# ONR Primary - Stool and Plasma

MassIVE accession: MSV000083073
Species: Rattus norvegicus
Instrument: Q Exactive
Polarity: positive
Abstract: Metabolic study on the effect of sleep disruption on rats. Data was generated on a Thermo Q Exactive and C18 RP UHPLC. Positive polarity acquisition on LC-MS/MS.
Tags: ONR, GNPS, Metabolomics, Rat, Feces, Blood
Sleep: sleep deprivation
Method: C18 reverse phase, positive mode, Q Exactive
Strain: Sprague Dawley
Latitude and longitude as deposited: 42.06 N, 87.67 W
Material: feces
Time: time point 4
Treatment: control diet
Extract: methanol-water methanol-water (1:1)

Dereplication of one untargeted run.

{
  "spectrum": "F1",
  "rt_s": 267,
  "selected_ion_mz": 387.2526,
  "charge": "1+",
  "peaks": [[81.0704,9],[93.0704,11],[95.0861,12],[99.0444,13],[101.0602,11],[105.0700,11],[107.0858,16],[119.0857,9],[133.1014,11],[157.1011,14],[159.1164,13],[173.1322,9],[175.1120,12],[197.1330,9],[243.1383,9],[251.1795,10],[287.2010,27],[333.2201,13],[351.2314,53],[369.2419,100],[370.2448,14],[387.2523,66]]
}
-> Level 3: related to the [M+H-H2O]+ ion of Dehydrocholic acid, CC(CCC(=O)O)C1CCC2C3C(=O)CC4CC(=O)CCC4(C)C3CC(=O)C12C, with +H2 (+2.0157 Da). Ion formula C24H35O4+. The formula is firmer than the structure.
Assigned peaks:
- 387.2523 C24H35O4+ (precursor)
- 369.2419 C24H33O3+ loss of H2O
- 351.2314 C24H31O2+ loss of 2 H2O
- 251.1795 C19H23+ loss of C5H12O4
- 243.1383 C16H19O2+ loss of C8H16O2
- 197.1330 C15H17+ loss of C9H18O4
- 175.1120 C12H15O+
- 173.1322 C13H17+
- 159.1164 C12H15+
- 157.1011 C12H13+
- 133.1014 C10H13+
- 119.0857 C9H11+
- 107.0858 C8H11+
- 105.0700 C8H9+
- 101.0602 C5H9O2+
- 99.0444 C5H7O2+
- 95.0861 C7H11+
- 93.0704 C7H9+

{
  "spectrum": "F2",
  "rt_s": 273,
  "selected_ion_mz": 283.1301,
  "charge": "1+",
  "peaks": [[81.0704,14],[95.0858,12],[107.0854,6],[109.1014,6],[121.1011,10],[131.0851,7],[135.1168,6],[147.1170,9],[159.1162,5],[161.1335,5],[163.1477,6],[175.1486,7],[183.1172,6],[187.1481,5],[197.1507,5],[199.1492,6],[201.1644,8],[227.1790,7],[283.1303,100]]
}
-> The ion is C16H20NaO3+. This ion alone may not settle the call.
Assigned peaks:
- 283.1303 C16H20NaO3+ (precursor)
- 199.1492 C15H19+ loss of CHNaO3
- 187.1481 C14H19+ loss of C2HNaO3
- 183.1172 C14H15+ loss of C2H5NaO3
- 175.1486 C13H19+ loss of C3HNaO3
- 163.1477 C12H19+ loss of C4HNaO3
- 161.1335 C12H17+ loss of C4H3NaO3
- 159.1162 C12H15+ loss of C4H5NaO3
- 147.1170 C11H15+ loss of C5H5NaO3
- 135.1168 C10H15+ loss of C6H5NaO3
- 131.0851 C10H11+ loss of C6H9NaO3
- 121.1011 C9H13+ loss of C7H7NaO3
- 109.1014 C8H13+ loss of C8H7NaO3
- 107.0854 C8H11+ loss of C8H9NaO3
- 95.0858 C7H11+ loss of C9H9NaO3
- 81.0704 C6H9+

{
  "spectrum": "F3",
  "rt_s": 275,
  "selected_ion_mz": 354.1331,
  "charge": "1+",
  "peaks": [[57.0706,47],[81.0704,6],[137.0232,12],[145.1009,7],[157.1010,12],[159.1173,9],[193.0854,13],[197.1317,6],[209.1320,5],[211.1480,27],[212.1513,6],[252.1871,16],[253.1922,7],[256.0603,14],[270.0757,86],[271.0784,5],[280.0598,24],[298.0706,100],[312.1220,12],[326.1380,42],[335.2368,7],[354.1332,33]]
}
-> The ion is C20H20NO5+.
Assigned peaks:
- 354.1332 C20H20NO5+ (precursor)
- 298.0706 C16H12NO5+ loss of C4H8
- 270.0757 C15H12NO4+ loss of C5H8O
- 256.0603 C14H10NO4+ loss of C6H10O
- 209.1320 C16H17+ loss of C4H3NO5
- 193.0854 C11H13O3+ loss of C9H7NO2
- 159.1173 C12H15+ loss of C8H5NO5
- 157.1010 C12H13+ loss of C8H7NO5
- 145.1009 C11H13+
- 137.0232 C7H5O3+
- 81.0704 C6H9+
- 57.0706 C4H9+

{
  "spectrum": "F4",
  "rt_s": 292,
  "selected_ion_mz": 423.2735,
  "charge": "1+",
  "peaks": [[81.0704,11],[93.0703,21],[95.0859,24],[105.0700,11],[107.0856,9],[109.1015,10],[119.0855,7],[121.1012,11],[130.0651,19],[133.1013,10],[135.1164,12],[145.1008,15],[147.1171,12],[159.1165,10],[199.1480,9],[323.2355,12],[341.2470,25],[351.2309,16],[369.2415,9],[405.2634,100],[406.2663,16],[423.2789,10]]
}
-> C24H39O6+; most likely C24H38O6 as [M+H]+. No structure assigned.
Assigned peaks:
- 423.2789 C24H39O6+ (precursor)
- 405.2634 C24H37O5+ loss of H2O
- 341.2470 C23H33O2+ loss of CH6O4
- 199.1480 C15H19+
- 159.1165 C12H15+
- 147.1171 C11H15+
- 145.1008 C11H13+
- 135.1164 C10H15+
- 133.1013 C10H13+
- 121.1012 C9H13+
- 119.0855 C9H11+
- 109.1015 C8H13+
- 107.0856 C8H11+
- 105.0700 C8H9+
- 95.0859 C7H11+
- 93.0703 C7H9+
- 81.0704 C6H9+

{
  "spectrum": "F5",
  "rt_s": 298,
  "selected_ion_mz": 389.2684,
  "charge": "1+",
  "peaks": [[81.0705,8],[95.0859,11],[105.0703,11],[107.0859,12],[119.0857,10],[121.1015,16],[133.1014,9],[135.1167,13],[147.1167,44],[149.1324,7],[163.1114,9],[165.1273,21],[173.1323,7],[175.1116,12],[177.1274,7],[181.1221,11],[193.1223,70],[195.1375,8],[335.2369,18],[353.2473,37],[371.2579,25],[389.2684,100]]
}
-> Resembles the [M+H-H2O]+ spectrum of ChenoDeoxyCholic acid (CC(CCC(=O)O)C1CCC2C3C(O)CC4CC(O)CCC4(C)C3CCC12C, m/z 375.2894); the precursor differs by +O -H2. That gives C24H37O4+. The formula is firmer than the structure.
Assigned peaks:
- 389.2684 C24H37O4+ (precursor)
- 371.2579 C24H35O3+ loss of H2O
- 353.2473 C24H33O2+ loss of 2 H2O
- 335.2369 C24H31O+ loss of 3 H2O
- 195.1375 C12H19O2+ loss of C12H18O2
- 193.1223 C12H17O2+ loss of C12H20O2
- 181.1221 C11H17O2+
- 177.1274 C12H17O+
- 175.1116 C12H15O+
- 173.1323 C13H17+
- 163.1114 C11H15O+
- 149.1324 C11H17+
- 147.1167 C11H15+
- 135.1167 C10H15+
- 133.1014 C10H13+
- 121.1015 C9H13+
- 119.0857 C9H11+
- 107.0859 C8H11+
- 105.0703 C8H9+
- 95.0859 C7H11+
- 81.0705 C6H9+

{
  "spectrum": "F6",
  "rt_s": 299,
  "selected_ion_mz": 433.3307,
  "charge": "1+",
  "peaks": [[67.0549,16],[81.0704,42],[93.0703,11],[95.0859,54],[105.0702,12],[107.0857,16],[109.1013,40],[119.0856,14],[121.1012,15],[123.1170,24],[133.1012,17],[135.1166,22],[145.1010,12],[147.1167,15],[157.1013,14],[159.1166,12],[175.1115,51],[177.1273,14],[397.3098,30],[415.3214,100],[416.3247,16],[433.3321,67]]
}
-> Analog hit: Deoxycholic acid | CC(CCC(=O)O)C1CCC2C3CCC4CC(O)CCC4(C)C3CC(O)C12C | [M+H-H2O]+ | delta +58.0419 | +C3H6O. Ion formula C27H45O4+. Treat the relationship as a lead only.
Assigned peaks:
- 433.3321 C27H45O4+ (precursor)
- 415.3214 C27H43O3+ loss of H2O
- 397.3098 C27H41O2+ loss of 2 H2O
- 177.1273 C12H17O+
- 159.1166 C12H15+
- 157.1013 C12H13+
- 147.1167 C11H15+
- 145.1010 C11H13+
- 135.1166 C10H15+
- 133.1012 C10H13+
- 123.1170 C9H15+
- 121.1012 C9H13+
- 119.0856 C9H11+
- 109.1013 C8H13+
- 107.0857 C8H11+
- 105.0702 C8H9+
- 95.0859 C7H11+
- 93.0703 C7H9+
- 81.0704 C6H9+
- 67.0549 C5H7+

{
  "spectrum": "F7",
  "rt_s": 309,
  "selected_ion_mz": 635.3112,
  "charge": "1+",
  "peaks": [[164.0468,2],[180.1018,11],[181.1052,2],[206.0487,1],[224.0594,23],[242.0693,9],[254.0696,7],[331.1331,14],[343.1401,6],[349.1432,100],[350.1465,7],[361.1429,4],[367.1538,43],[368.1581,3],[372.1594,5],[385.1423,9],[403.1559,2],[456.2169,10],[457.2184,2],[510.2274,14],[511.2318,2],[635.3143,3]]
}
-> Not annotated.

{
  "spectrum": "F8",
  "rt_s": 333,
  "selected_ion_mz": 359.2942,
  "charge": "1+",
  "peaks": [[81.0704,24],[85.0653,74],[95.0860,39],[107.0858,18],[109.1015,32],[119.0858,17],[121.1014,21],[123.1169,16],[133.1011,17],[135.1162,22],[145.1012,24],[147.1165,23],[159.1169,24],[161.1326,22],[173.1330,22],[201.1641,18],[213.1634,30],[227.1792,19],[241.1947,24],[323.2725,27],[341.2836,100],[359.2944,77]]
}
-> The ion is C24H39O2+. Likely class: Steroids and steroid derivatives.
Assigned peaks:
- 359.2944 C24H39O2+ (precursor)
- 341.2836 C24H37O+ loss of H2O
- 241.1947 C18H25+ loss of C6H14O2
- 227.1792 C17H23+ loss of C7H16O2
- 213.1634 C16H21+ loss of C8H18O2
- 201.1641 C15H21+ loss of C9H18O2
- 173.1330 C13H17+ loss of C11H22O2
- 161.1326 C12H17+ loss of C12H22O2
- 159.1169 C12H15+
- 147.1165 C11H15+
- 145.1012 C11H13+
- 135.1162 C10H15+
- 133.1011 C10H13+
- 123.1169 C9H15+
- 121.1014 C9H13+
- 119.0858 C9H11+
- 109.1015 C8H13+
- 107.0858 C8H11+
- 95.0860 C7H11+
- 85.0653 C5H9O+
- 81.0704 C6H9+
Possible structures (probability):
- CC(CCCO)C1CCC2=C3CCC4CC(O)CCC4(C)C3CC(O)C21C as [M+H-H2O]+, p=17%
- 5beta-Cholane-3alpha,7alpha,12alpha,24-tetrol, CC(CCCO)C1CCC2C3C(O)CC4CC(O)CCC4(C)C3CC(O)C12C as [M+H-2H2O]+, p=7%
- none of these, p=76%

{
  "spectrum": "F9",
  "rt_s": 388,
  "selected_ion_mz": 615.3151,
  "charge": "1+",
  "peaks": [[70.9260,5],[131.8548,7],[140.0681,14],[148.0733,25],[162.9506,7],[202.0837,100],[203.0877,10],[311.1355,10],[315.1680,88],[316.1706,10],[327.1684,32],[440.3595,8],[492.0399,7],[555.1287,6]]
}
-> C33H44N4NaO6+; most likely C33H44N4O6 as [M+Na]+. No structure assigned. Likely class: Tetrapyrroles and derivatives.
Assigned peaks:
- 327.1684 C17H24N2NaO3+
- 315.1680 C16H24N2NaO3+
- 311.1355 C13H19N4O5+
- 202.0837 C10H13NNaO2+
- 148.0733 C7H11NNaO+
- 140.0681 C5H11NNaO2+
Possible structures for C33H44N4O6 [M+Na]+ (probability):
- C=CC1=C(C)C(Cc2[nH]c(CC3=C(CCC(=O)O)C(C)C(=CC4NC(=O)C(C)C4CC)N3)c(CCC(=O)O)c2C)NC1=O, p=14%
- none of these, p=86%

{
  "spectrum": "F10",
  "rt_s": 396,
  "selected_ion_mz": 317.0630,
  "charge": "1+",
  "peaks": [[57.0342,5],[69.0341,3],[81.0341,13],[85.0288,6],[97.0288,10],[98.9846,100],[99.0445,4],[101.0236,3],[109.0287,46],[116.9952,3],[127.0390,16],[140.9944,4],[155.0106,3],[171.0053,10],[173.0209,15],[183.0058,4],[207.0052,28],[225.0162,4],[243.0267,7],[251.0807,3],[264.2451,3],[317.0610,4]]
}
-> The ion is C9H18O10P+.
Assigned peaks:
- 317.0610 C9H18O10P+ (precursor)
- 243.0267 C6H12O8P+ loss of C3H6O2
- 207.0052 C6H8O6P+ loss of C3H10O4
- 173.0209 C3H10O6P+ loss of C6H8O4
- 171.0053 C3H8O6P+ loss of C6H10O4
- 127.0390 C6H7O3+ loss of C3H11O7P
- 109.0287 C6H5O2+
- 98.9846 H4O4P+
- 97.0288 C5H5O2+
- 85.0288 C4H5O2+
- 81.0341 C5H5O+
- 57.0342 C3H5O+

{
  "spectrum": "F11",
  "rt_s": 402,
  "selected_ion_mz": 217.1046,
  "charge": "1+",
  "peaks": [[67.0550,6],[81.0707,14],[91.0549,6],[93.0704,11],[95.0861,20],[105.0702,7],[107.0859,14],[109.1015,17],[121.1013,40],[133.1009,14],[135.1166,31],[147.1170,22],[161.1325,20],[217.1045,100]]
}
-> Formula only (level 4): ion C14H17S+; adduct uncertain.
Assigned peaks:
- 217.1045 C14H17S+ (precursor)
- 147.1170 C11H15+ loss of C3H2S
- 135.1166 C10H15+ loss of C4H2S
- 133.1009 C10H13+ loss of C4H4S
- 121.1013 C9H13+ loss of C5H4S
- 109.1015 C8H13+ loss of C6H4S
- 107.0859 C8H11+ loss of C6H6S
- 105.0702 C8H9+ loss of C6H8S
- 95.0861 C7H11+ loss of C7H6S
- 93.0704 C7H9+ loss of C7H8S
- 91.0549 C7H7+ loss of C7H10S
- 81.0707 C6H9+ loss of C8H8S
- 67.0550 C5H7+ loss of C9H10S

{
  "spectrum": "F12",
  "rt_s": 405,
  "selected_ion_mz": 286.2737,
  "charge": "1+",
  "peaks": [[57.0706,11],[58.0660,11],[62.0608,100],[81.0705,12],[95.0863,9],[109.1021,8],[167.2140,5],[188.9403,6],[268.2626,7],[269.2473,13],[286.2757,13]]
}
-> N-acylethanolamine; NAE 15:0; C17H35NO2; [M+H]+. Branching and the place of the chain on the backbone are not determined.
Assigned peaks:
- 286.2757 C17H36NO2+ (precursor)
- 269.2473 C17H33O2+ loss of NH3
- 109.1021 C8H13+ loss of C9H23NO2
- 95.0863 C7H11+ loss of C10H25NO2
- 81.0705 C6H9+
- 62.0608 C2H8NO+
- 58.0660 C3H8N+
- 57.0706 C4H9+
